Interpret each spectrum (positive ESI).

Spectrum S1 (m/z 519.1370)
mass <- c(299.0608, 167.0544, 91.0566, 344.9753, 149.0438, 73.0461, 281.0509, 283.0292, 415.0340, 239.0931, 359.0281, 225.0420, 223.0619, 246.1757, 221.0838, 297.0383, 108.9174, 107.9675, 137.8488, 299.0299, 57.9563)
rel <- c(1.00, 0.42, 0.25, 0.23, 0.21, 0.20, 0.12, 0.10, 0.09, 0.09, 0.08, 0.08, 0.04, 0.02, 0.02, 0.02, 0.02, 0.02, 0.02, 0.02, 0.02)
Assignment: Not annotated. RT = 5.8 min

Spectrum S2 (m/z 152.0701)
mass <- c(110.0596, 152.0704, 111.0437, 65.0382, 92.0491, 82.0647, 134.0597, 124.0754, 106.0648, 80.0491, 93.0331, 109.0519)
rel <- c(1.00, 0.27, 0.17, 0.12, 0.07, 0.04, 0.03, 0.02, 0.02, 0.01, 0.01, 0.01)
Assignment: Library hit: Acetaminophen; C8H9NO2; [M+H]+; CC(=O)Nc1ccc(O)cc1. The spectrum does not separate it from 2-Acetamidophenol (CC(=O)Nc1ccccc1O). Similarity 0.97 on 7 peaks. RT = 5.9 min.
Assigned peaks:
- 152.0704: precursor
- 134.0597: C8H8NO+ (H2O lost)
- 111.0437: C6H7O2+ (C2H3N lost)
- 110.0596: C6H8NO+ (C2H2O lost)
- 93.0331: C6H5O+ (C2H5NO lost)
- 92.0491: C6H6N+ (C2H4O2 lost)
- 82.0647: C5H8N+ (C3H2O2 lost)
- 65.0382: C5H5+ (C3H5NO2 lost)

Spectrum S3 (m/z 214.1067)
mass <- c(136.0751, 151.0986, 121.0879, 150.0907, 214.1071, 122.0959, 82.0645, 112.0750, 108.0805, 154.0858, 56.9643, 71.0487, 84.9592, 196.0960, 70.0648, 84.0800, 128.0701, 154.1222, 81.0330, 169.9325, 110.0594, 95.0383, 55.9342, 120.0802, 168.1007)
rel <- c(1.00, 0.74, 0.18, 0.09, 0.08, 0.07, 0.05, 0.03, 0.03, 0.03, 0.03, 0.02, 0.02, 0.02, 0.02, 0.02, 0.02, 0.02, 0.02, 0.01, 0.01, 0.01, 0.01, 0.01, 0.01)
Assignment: Ion formula C10H16NO4+; adduct and structure open. Estimated probability 0.99. RT = 6.0 min.
Assigned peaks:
- 214.1071: precursor
- 151.0986: C9H13NO+•
- 150.0907: C9H12NO+ (CH2O2 + H2O lost)
- 136.0751: C8H10NO+ (C2H6O3 lost)
- 122.0959: C8H12N+ (C2H4O4 lost)
- 121.0879: C8H11N+•
- 82.0645: C5H8N+

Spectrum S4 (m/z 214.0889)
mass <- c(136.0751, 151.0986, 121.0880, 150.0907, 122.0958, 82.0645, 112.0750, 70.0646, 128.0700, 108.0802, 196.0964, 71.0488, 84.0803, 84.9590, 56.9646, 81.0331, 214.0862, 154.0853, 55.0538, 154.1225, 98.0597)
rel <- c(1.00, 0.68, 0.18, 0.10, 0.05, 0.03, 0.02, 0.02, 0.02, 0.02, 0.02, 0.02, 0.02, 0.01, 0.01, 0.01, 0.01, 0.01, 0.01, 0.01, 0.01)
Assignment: C10H16NO2S+; most likely C10H15NO2S as [M+H]+. No structure assigned. Estimated probability 0.96. RT = 6.0 min.
Assigned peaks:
- 214.0862: precursor
- 151.0986: C9H13NO+•
- 150.0907: C9H12NO+ (CH4OS lost)
- 136.0751: C8H10NO+ (C2H6OS lost)
- 122.0958: C8H12N+ (C2H4O2S lost)
- 121.0880: C8H11N+•
Ranked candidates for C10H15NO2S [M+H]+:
- 4-methoxy-3,5-dimethyl-2-(methylsulfinylmethyl)pyridine, COc1c(C)cnc(CS(C)=O)c1C, p=45%
- not listed, p=55%

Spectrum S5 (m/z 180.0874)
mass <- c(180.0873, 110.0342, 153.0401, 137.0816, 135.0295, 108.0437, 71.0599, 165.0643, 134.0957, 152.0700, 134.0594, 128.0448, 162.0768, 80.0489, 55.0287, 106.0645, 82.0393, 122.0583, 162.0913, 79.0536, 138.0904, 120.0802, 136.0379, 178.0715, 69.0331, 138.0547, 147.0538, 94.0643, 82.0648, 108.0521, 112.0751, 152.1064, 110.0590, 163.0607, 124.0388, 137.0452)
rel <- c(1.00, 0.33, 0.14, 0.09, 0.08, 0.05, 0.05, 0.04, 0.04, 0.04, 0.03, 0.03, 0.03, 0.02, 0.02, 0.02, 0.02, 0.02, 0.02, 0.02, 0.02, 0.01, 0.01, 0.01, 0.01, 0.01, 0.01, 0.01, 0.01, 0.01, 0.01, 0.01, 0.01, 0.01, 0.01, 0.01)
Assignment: C7H10N5O+; most likely C7H9N5O as [M+H]+. No structure assigned. Estimated probability 0.97. RT = 6.1 min.
Assigned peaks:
- 180.0873: precursor
- 165.0643: C6H7N5O+•
- 162.0768: C7H8N5+ (H2O lost)
- 137.0816: C6H9N4+ (HNCO lost)
- 135.0295: C5H3N4O+ (C2H7N lost)
- 110.0342: C4H4N3O+ (C3H6N2 lost)
- 82.0393: C3H4N3+ (C4H6N2O lost)
- 80.0489: C5H6N+
- 71.0599: C3H7N2+
- 55.0287: C2H3N2+
Ranked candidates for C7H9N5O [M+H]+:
- CN(C)c1nc2nc[nH]c2c(=O)[nH]1, p=50%
- not listed, p=50%

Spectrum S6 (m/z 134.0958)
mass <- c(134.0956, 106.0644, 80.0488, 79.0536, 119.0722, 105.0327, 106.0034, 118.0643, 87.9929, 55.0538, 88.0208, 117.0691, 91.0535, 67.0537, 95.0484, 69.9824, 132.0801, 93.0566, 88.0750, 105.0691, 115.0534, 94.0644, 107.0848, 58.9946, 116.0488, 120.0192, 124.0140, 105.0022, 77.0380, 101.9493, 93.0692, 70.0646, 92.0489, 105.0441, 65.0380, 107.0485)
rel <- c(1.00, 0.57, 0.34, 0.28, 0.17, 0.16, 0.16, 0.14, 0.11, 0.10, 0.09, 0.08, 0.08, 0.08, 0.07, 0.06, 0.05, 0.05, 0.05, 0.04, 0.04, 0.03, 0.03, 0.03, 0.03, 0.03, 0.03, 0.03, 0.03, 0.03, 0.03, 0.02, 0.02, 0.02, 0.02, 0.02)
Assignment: Ion formula C9H12N+; adduct and structure open. Estimated probability 0.94. RT = 6.4 min.
Assigned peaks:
- 134.0956: precursor
- 119.0722: C8H9N+•
- 118.0643: C8H8N+ (CH4 lost)
- 117.0691: C9H9+ (NH3 lost)
- 107.0848: C8H11+ (HCN lost)
- 106.0644: C7H8N+ (C2H4 lost)
- 105.0691: C8H9+ (CH3N lost)
- 94.0644: C6H8N+ (C3H4 lost)
- 93.0692: C7H9+ (C2H3N lost)
- 92.0489: C6H6N+ (C3H6 lost)
- 91.0535: C7H7+ (C2H5N lost)
- 80.0488: C5H6N+ (C4H6 lost)
- 79.0536: C6H7+ (C3H5N lost)
- 77.0380: C6H5+ (C3H7N lost)
- 70.0646: C4H8N+ (C5H4 lost)
- 67.0537: C5H7+ (C4H5N lost)
- 55.0538: C4H7+ (C5H5N lost)

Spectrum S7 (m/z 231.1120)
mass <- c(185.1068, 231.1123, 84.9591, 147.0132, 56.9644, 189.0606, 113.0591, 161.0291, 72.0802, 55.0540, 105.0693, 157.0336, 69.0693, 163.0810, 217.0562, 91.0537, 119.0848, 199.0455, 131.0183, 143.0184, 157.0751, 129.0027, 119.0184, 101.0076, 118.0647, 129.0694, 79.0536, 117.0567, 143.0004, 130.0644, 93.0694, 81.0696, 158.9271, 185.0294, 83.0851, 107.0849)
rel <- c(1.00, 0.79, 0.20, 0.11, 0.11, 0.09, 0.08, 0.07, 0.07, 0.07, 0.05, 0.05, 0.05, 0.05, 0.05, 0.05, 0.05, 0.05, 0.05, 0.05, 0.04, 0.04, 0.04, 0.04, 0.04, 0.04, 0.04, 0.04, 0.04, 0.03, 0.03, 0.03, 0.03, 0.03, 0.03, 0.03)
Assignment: C13H15N2O2+; most likely C13H14N2O2 as [M+H]+. No structure assigned. Estimated probability 0.93. RT = 6.5 min.
Assigned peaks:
- 231.1123: precursor
- 185.1068: C12H13N2+ (CH2O2 lost)
- 157.0751: C10H9N2+ (C3H6O2 lost)
- 119.0848: C9H11+
- 113.0591: C6H9O2+
- 105.0693: C8H9+
- 91.0537: C7H7+
- 72.0802: C4H10N+
- 69.0693: C5H9+
- 55.0540: C4H7+
Ranked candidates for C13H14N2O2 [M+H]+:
- O=C(O)C1CCCN1c1c[nH]c2ccccc12 (in silico), p=6%
- 2-(4-phenylpyrazol-1-yl)butanoic acid, CCC(C(=O)O)n1cc(-c2ccccc2)cn1, p=4%
- 1-(1H-indol-2-yl)pyrrolidine-2-carboxylic acid, O=C(O)C1CCCN1c1cc2ccccc2[nH]1, p=3%
- not listed, p=87%

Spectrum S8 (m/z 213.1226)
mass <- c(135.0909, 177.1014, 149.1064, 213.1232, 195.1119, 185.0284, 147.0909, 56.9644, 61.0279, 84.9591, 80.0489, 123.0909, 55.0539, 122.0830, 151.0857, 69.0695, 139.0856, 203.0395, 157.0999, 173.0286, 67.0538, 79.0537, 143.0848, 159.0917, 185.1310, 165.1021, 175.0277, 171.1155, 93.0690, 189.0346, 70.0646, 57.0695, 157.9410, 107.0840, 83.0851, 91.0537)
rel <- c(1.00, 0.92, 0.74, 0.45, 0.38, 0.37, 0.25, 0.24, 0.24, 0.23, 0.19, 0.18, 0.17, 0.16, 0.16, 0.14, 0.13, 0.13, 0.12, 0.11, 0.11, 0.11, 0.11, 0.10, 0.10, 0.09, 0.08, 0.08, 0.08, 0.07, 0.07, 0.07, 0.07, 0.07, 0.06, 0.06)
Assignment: C10H17N2O3+; most likely C10H16N2O3 as [M+H]+. No structure assigned. Estimated probability 0.99. RT = 6.6 min.
Assigned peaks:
- 213.1232: precursor
- 195.1119: C10H15N2O2+ (H2O lost)
- 177.1014: C10H13N2O+ (2 H2O lost)
- 165.1021: C9H13N2O+ (CH4O2 lost)
- 151.0857: C8H11N2O+ (C2H6O2 lost)
- 149.1064: C9H13N2+ (CH2O2 + H2O lost)
- 147.0909: C9H11N2+ (CH6O3 lost)
- 139.0856: C7H11N2O+ (C3H6O2 lost)
- 135.0909: C8H11N2+ (C2H6O3 lost)
- 123.0909: C7H11N2+ (C3H6O3 lost)
- 122.0830: C7H10N2+•
- 107.0840: C8H11+
- 93.0690: C7H9+
- 91.0537: C7H7+
- 83.0851: C6H11+
- 80.0489: C5H6N+
- 79.0537: C6H7+
- 70.0646: C4H8N+
- 69.0695: C5H9+
- 67.0538: C5H7+
- 61.0279: C2H5O2+
- 57.0695: C4H9+
- 55.0539: C4H7+
Ranked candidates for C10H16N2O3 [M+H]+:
- 4-(5,6-dimethylpyrazin-2-yl)butane-1,2,3-triol, Cc1ncc(CC(O)C(O)CO)nc1C, p=10%
- not listed, p=90%

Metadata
Species: Homo sapiens
Mass spectrometer: Orbitrap Fusion Lumos
Study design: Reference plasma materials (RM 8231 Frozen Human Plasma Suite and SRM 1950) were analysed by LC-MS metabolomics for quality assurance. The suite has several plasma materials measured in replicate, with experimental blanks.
Run details: group: suite 1 material C; extract: cold ethanol protein precipitation; material: plasma (NIST RM 8231 suite); method: C18 HSS T3, positive mode
Study: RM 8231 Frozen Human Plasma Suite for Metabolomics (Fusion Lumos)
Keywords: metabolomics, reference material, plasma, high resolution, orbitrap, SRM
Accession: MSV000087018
